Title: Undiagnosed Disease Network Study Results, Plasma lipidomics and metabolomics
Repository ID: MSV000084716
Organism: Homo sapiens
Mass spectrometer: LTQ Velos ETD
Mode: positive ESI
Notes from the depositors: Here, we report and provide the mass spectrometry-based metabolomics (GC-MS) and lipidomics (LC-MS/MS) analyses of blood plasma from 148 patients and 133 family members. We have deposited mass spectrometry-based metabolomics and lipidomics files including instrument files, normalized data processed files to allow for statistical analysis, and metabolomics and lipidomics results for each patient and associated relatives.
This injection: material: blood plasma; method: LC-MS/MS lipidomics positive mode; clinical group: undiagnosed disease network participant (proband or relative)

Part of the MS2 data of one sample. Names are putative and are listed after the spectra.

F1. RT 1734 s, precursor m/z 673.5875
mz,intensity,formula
95.0852,4,
109.1009,3,
121.1009,2,
123.1167,3,
133.1010,2,
135.1169,5,C10H15+
147.1165,8,C11H15+
149.1324,5,C11H17+
161.1323,8,C12H17+
175.1479,6,C13H19+
189.1638,2,
215.1792,3,
243.2110,4,
257.2263,2,
305.2448,100,C18H34NaO2+
369.3513,28,C27H45+
673.5887,90,precursor
F2. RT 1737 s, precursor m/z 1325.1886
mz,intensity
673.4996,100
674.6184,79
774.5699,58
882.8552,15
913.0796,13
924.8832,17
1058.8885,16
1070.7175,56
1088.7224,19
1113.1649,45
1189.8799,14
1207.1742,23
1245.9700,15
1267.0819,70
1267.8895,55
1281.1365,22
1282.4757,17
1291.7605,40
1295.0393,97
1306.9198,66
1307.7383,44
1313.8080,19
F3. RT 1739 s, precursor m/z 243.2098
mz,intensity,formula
95.0853,2,C7H11+
106.0649,1,
107.0854,1,C8H11+
109.1010,1,C8H13+
119.0854,1,C9H11+
121.1012,2,C9H13+
133.1013,3,C10H13+
135.1169,4,C10H15+
147.1169,5,C11H15+ (loss of C7H12)
149.1325,2,C11H17+ (loss of C7H10)
159.1169,1,C12H15+ (loss of C6H12)
161.1325,5,C12H17+ (loss of C6H10)
173.1325,1,C13H17+ (loss of C5H10)
183.9758,1,
187.1482,3,C14H19+ (loss of C4H8)
201.1641,1,C15H21+ (loss of C3H6)
215.1797,1,C16H23+ (loss of C2H4)
243.2106,100,precursor
F4. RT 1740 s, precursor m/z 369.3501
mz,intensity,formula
95.0853,5,C7H11+
109.1010,6,C8H13+
123.1167,4,C9H15+
135.1168,10,C10H15+
147.1168,13,C11H15+
149.1325,6,C11H17+
161.1324,13,C12H17+
163.1481,3,C12H19+
175.1481,7,C13H19+
189.1639,4,C14H21+
203.1794,4,C15H23+
215.1793,5,C16H23+
219.2106,3,C16H27+
229.1949,3,C17H25+
233.2263,4,C17H29+
243.2107,6,C18H27+
247.2421,3,C18H31+
257.2261,4,C19H29+
259.2419,6,C19H31+
273.2574,3,C20H33+ (loss of C7H12)
287.2731,4,C21H35+ (loss of C6H10)
369.3515,100,precursor
F5. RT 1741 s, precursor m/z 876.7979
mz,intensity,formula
95.0853,10,C7H11+
97.1009,5,C7H13+
109.1010,8,C8H13+
111.1168,3,
121.1011,6,C9H13+
123.1168,4,C9H15+
135.1169,6,C10H15+
137.1325,3,
149.1325,3,
151.1483,2,
239.2369,5,C16H31O+
247.2422,5,C18H31+
265.2525,15,C18H33O+
313.2733,3,
339.2890,3,
575.5047,5,C37H67O4+
576.5084,6,
577.5181,100,C37H69O4+
578.5232,5,
579.5284,8,
602.5221,5,
603.5338,57,C39H71O4+
F6. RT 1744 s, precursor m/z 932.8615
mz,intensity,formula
577.5307,14,
603.5712,40,C40H75O3+
605.5468,27,
631.6741,27,C44H87O+
633.5724,100,
659.5938,15,
915.7922,13,
F7. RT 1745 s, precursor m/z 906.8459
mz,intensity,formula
95.0852,13,C7H11+
97.1009,6,C7H13+
109.1010,9,C8H13+
111.1167,4,C8H15+
121.1010,4,C9H13+
123.1168,5,C9H15+
135.1167,4,C10H15+
137.1328,3,
239.2357,3,
247.2419,3,
265.2527,10,C18H33O+
267.2679,6,C18H35O+
341.3067,3,
577.5183,17,C37H69O4+
579.5349,5,C37H71O4+
601.5153,4,
603.5353,4,
605.5505,100,C39H73O4+
607.5657,60,C39H75O4+
623.5005,4,
625.5151,5,
633.5816,22,C41H77O4+
F8. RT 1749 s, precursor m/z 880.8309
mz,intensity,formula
95.0853,13,C7H11+
97.1009,6,C7H13+
109.1010,9,C8H13+
111.1168,3,
123.1167,6,C9H15+
137.1325,3,
239.2365,6,C16H31O+
267.2684,6,C18H35O+
551.5032,8,C35H67O4+
575.5029,4,
576.5095,2,
577.5198,4,
579.5345,100,C37H71O4+
597.4852,3,
598.4888,3,
599.4996,5,
601.5175,2,
602.5222,3,
607.5659,63,C39H75O4+
623.5001,4,
624.5025,3,
F9. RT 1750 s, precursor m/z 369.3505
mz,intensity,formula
95.0853,4,C7H11+
109.1010,7,C8H13+
121.1011,3,C9H13+
123.1169,3,C9H15+
135.1169,10,C10H15+
147.1168,14,C11H15+
149.1324,6,C11H17+
161.1325,13,C12H17+
163.1482,3,C12H19+
175.1481,6,C13H19+
189.1639,5,C14H21+
203.1796,4,C15H23+
215.1795,5,C16H23+
229.1951,3,C17H25+
233.2265,4,C17H29+
243.2108,6,C18H27+
247.2420,3,C18H31+
257.2263,5,C19H29+
259.2419,5,C19H31+
273.2577,4,C20H33+ (loss of C7H12)
287.2732,5,C21H35+ (loss of C6H10)
369.3517,100,precursor
F10. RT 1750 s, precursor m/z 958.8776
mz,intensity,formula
93.0695,5,C7H9+
95.0852,26,C7H11+
97.1009,10,C7H13+
107.0853,4,C8H11+
109.1010,18,C8H13+
111.1167,7,C8H15+
121.1011,12,C9H13+
123.1167,12,C9H15+
135.1168,10,C10H15+
137.1324,8,C10H17+
149.1324,7,C11H17+
163.1481,5,C12H19+
245.2264,5,C18H29+
247.2419,7,C18H31+
263.2369,15,C18H31O+
265.2523,16,C18H33O+
339.2888,4,C21H39O3+
397.3672,6,C25H49O3+
601.5191,92,C39H69O4+
603.5325,7,C39H71O4+
659.5970,94,C43H79O4+
661.6131,100,C43H81O4+
F11. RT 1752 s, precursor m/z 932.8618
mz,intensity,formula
95.0853,21,C7H11+
97.1010,9,C7H13+
109.1010,16,C8H13+
111.1168,6,C8H15+
121.1011,9,C9H13+
123.1167,11,C9H15+
135.1168,8,C10H15+
137.1324,5,C10H17+
149.1324,4,C11H17+
151.1483,3,
239.2372,3,
247.2419,5,C18H31+
263.2368,8,C18H31O+
265.2524,16,C18H33O+
369.3366,3,
575.5033,37,C37H67O4+
603.5344,66,C39H71O4+
605.5510,9,C39H73O4+
631.5656,27,C41H75O4+
633.5817,100,C41H77O4+
635.5969,51,C41H79O4+
659.5972,37,C43H79O4+
F12. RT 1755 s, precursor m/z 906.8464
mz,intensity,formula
95.0853,13,C7H11+
97.1010,6,C7H13+
109.1010,9,C8H13+
111.1166,4,
121.1010,4,
123.1166,6,C9H15+
135.1167,5,C10H15+
137.1324,3,
149.1324,2,
151.1483,2,
239.2376,2,
247.2419,3,
265.2524,11,C18H33O+
267.2682,7,C18H35O+
341.3046,3,
549.4903,2,
577.5188,19,C37H69O4+
605.5505,100,C39H73O4+
607.5656,65,C39H75O4+
633.5815,20,C41H77O4+
F13. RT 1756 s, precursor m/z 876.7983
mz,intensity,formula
95.0853,11,C7H11+
97.1009,5,C7H13+
109.1010,9,C8H13+
111.1168,3,
121.1012,7,C9H13+
123.1168,5,C9H15+
135.1169,7,C10H15+
137.1325,3,
149.1325,3,
151.1482,2,
239.2370,6,C16H31O+
247.2421,5,C18H31+
265.2526,16,C18H33O+
313.2742,2,
339.2899,4,
575.5048,6,C37H67O4+
576.5078,6,
577.5182,100,C37H69O4+
578.5228,6,
579.5281,8,
602.5226,5,
603.5338,55,C39H71O4+
F14. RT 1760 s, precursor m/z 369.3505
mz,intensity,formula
95.0852,5,C7H11+
109.1010,6,C8H13+
121.1011,3,C9H13+
123.1168,4,C9H15+
135.1168,10,C10H15+
147.1168,14,C11H15+
149.1325,5,C11H17+
161.1324,14,C12H17+
163.1481,3,C12H19+
175.1481,7,C13H19+
189.1638,5,C14H21+
203.1795,4,C15H23+
215.1794,5,C16H23+
229.1949,3,C17H25+
233.2264,4,C17H29+
243.2107,6,C18H27+
247.2422,3,C18H31+
257.2262,5,C19H29+
259.2419,6,C19H31+
273.2574,3,C20H33+ (loss of C7H12)
287.2732,4,C21H35+ (loss of C6H10)
369.3515,100,precursor
F15. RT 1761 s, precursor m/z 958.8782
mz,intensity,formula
93.0695,7,C7H9+
95.0853,31,C7H11+
97.1009,11,C7H13+
107.0853,8,C8H11+
109.1010,25,C8H13+
111.1168,7,C8H15+
121.1011,15,C9H13+
123.1168,15,C9H15+
135.1169,14,C10H15+
137.1324,8,C10H17+
149.1325,9,C11H17+
261.2215,6,C18H29O+
263.2371,14,C18H31O+
265.2523,16,C18H33O+
397.3664,6,C25H49O3+
573.4876,18,C37H65O4+
601.5192,100,C39H69O4+
657.5801,11,C43H77O4+
659.5970,95,C43H79O4+
661.6130,98,C43H81O4+
663.6292,23,C43H83O4+
685.6135,14,C45H81O4+
F16. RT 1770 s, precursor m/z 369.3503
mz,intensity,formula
95.0853,4,C7H11+
109.1010,6,C8H13+
121.1010,3,C9H13+
123.1168,3,C9H15+
135.1169,10,C10H15+
147.1169,14,C11H15+
149.1325,6,C11H17+
161.1325,14,C12H17+
163.1481,3,C12H19+
175.1481,6,C13H19+
189.1639,5,C14H21+
203.1795,4,C15H23+
215.1794,5,C16H23+
229.1951,3,C17H25+
233.2265,4,C17H29+
243.2109,6,C18H27+
247.2421,3,C18H31+
257.2264,5,C19H29+
259.2421,5,C19H31+
273.2577,3,C20H33+ (loss of C7H12)
287.2733,4,C21H35+ (loss of C6H10)
369.3517,100,precursor
F17. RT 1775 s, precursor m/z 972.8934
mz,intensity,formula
93.0695,6,C7H9+
95.0852,26,C7H11+
97.1011,10,C7H13+
109.1010,17,C8H13+
111.1168,5,C8H15+
121.1011,12,C9H13+
123.1170,12,C9H15+
135.1169,10,C10H15+
137.1324,6,C10H17+
149.1327,6,C11H17+
151.1484,4,C11H19+
163.1474,4,
245.2260,6,C18H29+
247.2428,5,C18H31+
263.2374,13,C18H31O+
265.2528,15,C18H33O+
339.2851,4,
411.3840,7,C26H51O3+
601.5189,98,C39H69O4+
603.5353,5,C39H71O4+
673.6126,91,C44H81O4+
675.6285,100,C44H83O4+
F18. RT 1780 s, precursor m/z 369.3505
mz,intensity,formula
95.0853,5,C7H11+
109.1010,6,C8H13+
121.1011,3,C9H13+
123.1168,4,C9H15+
135.1169,10,C10H15+
147.1169,12,C11H15+
149.1325,6,C11H17+
161.1325,13,C12H17+
163.1482,3,C12H19+
175.1481,7,C13H19+
189.1641,4,C14H21+
203.1795,4,C15H23+
215.1795,5,C16H23+
229.1951,3,C17H25+
233.2266,4,C17H29+
243.2107,6,C18H27+
247.2423,3,C18H31+
257.2265,5,C19H29+
259.2419,5,C19H31+
273.2576,3,C20H33+ (loss of C7H12)
287.2733,5,C21H35+ (loss of C6H10)
369.3518,100,precursor
F19. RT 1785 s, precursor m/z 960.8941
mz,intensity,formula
95.0853,13,C7H11+
97.1010,7,C7H13+
109.1011,10,C8H13+
111.1168,5,C8H15+
121.1012,7,C9H13+
123.1168,5,C9H15+
135.1170,7,C10H15+
137.1326,3,
149.1326,4,
247.2424,6,C18H31+
265.2527,18,C18H33O+
339.2894,4,
577.5191,8,C37H69O4+
603.5349,50,C39H71O4+
604.5389,13,
605.5507,4,C39H73O4+
631.5667,3,
633.5814,2,
659.5970,4,C43H79O4+
661.6137,100,C43H81O4+
662.6172,29,
687.6286,7,C45H83O4+
F20. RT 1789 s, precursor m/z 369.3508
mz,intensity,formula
95.0853,5,C7H11+
109.1010,7,C8H13+
121.1012,3,C9H13+
123.1167,3,C9H15+
135.1168,11,C10H15+
147.1168,13,C11H15+
149.1325,6,C11H17+
161.1325,14,C12H17+
163.1481,3,C12H19+
175.1481,7,C13H19+
189.1639,5,C14H21+
203.1795,4,C15H23+
215.1793,5,C16H23+
229.1951,3,C17H25+
233.2265,5,C17H29+
243.2107,6,C18H27+
247.2422,3,C18H31+
257.2262,4,C19H29+
259.2419,5,C19H31+
273.2577,3,C20H33+ (loss of C7H12)
287.2730,4,C21H35+ (loss of C6H10)
369.3516,100,precursor
F21. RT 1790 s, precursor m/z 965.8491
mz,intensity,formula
95.0854,1,C7H11+
97.1010,1,C7H13+
109.1012,1,C8H13+
121.1013,1,C9H13+
135.1168,1,C10H15+
265.2526,2,C18H33O+
575.5056,1,
597.4857,1,C37H66NaO4+
603.5351,10,C39H71O4+
604.5387,2,
625.5170,12,C39H70NaO4+
626.5204,3,
659.5974,1,C43H79O4+
661.6138,16,C43H81O4+
662.6176,5,
663.6316,1,
681.5795,1,C43H78NaO4+
683.5954,16,
684.5985,5,
685.6135,1,C45H81O4+
709.6127,1,C45H82NaO4+
965.8513,100,precursor
F22. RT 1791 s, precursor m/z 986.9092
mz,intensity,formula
93.0696,5,C7H9+
95.0853,24,C7H11+
97.1010,10,C7H13+
107.0853,4,C8H11+
109.1011,17,C8H13+
111.1167,6,C8H15+
121.1011,10,C9H13+
123.1167,11,C9H15+
135.1168,10,C10H15+
137.1326,6,C10H17+
149.1325,6,C11H17+
151.1482,4,
163.1485,4,
245.2263,4,C18H29+
247.2426,5,C18H31+
263.2370,14,C18H31O+
265.2520,15,C18H33O+
425.3988,5,C27H53O3+
601.5193,95,C39H69O4+
603.5334,5,C39H71O4+
687.6285,96,C45H83O4+
689.6446,100,C45H85O4+
F23. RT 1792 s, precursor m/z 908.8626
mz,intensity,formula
95.0854,13,C7H11+
97.1010,6,C7H13+
109.1011,9,C8H13+
111.1168,4,
123.1168,7,C9H15+
137.1325,4,
239.2368,6,C16H31O+
267.2683,7,C18H35O+
523.4718,6,C33H63O4+
551.5035,24,C35H67O4+
579.5350,21,C37H71O4+
607.5660,100,C39H75O4+
635.5970,60,C41H79O4+
663.6287,6,C43H83O4+
F24. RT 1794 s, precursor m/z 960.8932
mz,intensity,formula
95.0853,20,C7H11+
97.1010,11,C7H13+
109.1011,16,C8H13+
111.1167,6,C8H15+
121.1012,8,C9H13+
123.1168,10,C9H15+
135.1168,9,C10H15+
137.1325,6,C10H17+
149.1327,4,C11H17+
151.1480,4,
239.2373,3,
247.2424,6,C18H31+
263.2372,8,C18H31O+
265.2526,16,C18H33O+
575.5038,35,C37H67O4+
603.5347,73,C39H71O4+
631.5662,3,
659.5974,24,C43H79O4+
661.6135,100,C43H81O4+
663.6295,56,C43H83O4+
687.6286,34,C45H83O4+
689.6456,3,
F25. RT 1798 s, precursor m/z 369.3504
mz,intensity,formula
95.0853,5,C7H11+
109.1010,6,C8H13+
121.1012,3,C9H13+
123.1168,4,C9H15+
135.1169,10,C10H15+
147.1169,13,C11H15+
149.1325,5,C11H17+
161.1325,14,C12H17+
163.1481,3,C12H19+
175.1481,7,C13H19+
189.1639,5,C14H21+
203.1795,5,C15H23+
215.1794,5,C16H23+
219.2106,3,C16H27+
229.1952,3,C17H25+
233.2265,4,C17H29+
243.2107,6,C18H27+
257.2264,4,C19H29+
259.2421,5,C19H31+
273.2575,3,C20H33+ (loss of C7H12)
287.2729,4,C21H35+ (loss of C6H10)
369.3516,100,precursor

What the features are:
F1 (673.5875): C45H78NaO2+; most likely C45H78O2 as [M+Na]+. No structure assigned. Likely class: Steroids and steroid derivatives.
F2 (1325.1886): No annotation.
F3 (243.2098): Composition C18H27+; not identified further.
F4 (369.3501): Composition C27H45+; not identified further.
F5 (876.7979): [M+NH4]+ of TG 52:2, C55H102O6 (rule-based lipid annotation).
F6 (932.8615): Lipid: TG 56:2 (C59H110O6, [M+NH4]+).
F7 (906.8459): Lipid: TG 54:1 (C57H108O6, [M+NH4]+).
F8 (880.8309): Lipid: TG 52:0 (C55H106O6, [M+NH4]+). Only the total of carbons and double bonds is known.
F9 (369.3505): Composition C27H45+; not identified further. Likely class: Steroids and steroid derivatives.
F10 (958.8776): Level 3: TG 58:3 | C61H112O6 | [M+NH4]+.
F11 (932.8618): [M+NH4]+ of TG 56:2, C59H110O6 (rule-based lipid annotation).
F12 (906.8464): triacylglycerol; TG 54:1; C57H108O6; [M+NH4]+.
F13 (876.7983): Level 3: TG 52:2 | C55H102O6 | [M+NH4]+.
F14 (369.3505): Composition C27H45+; not identified further. Likely class: Steroids and steroid derivatives.
F15 (958.8782): Lipid: TG 58:3 (C61H112O6, [M+NH4]+).
F16 (369.3503): Composition C27H45+; not identified further. Likely class: Steroids and steroid derivatives.
F17 (972.8934): [M+NH4]+ of TG 59:3, C62H114O6 (rule-based lipid annotation).
F18 (369.3505): Composition C27H45+; not identified further. Likely class: Steroids and steroid derivatives.
F19 (960.8941): triacylglycerol; TG 58:2; C61H114O6; [M+NH4]+.
F20 (369.3508): Composition C27H45+; not identified further. Likely class: Steroids and steroid derivatives.
F21 (965.8491): Tentative composition C61H114NaO6+.
F22 (986.9092): triacylglycerol; TG 60:3; C63H116O6; [M+NH4]+. Sum composition; the individual chains are not resolved.
F23 (908.8626): [M+NH4]+ of TG 54:0, C57H110O6 (rule-based lipid annotation). Sum composition; the individual chains are not resolved.
F24 (960.8932): Level 3: TG 58:2 | C61H114O6 | [M+NH4]+.
F25 (369.3504): Composition C27H45+; not identified further. Likely class: Steroids and steroid derivatives.
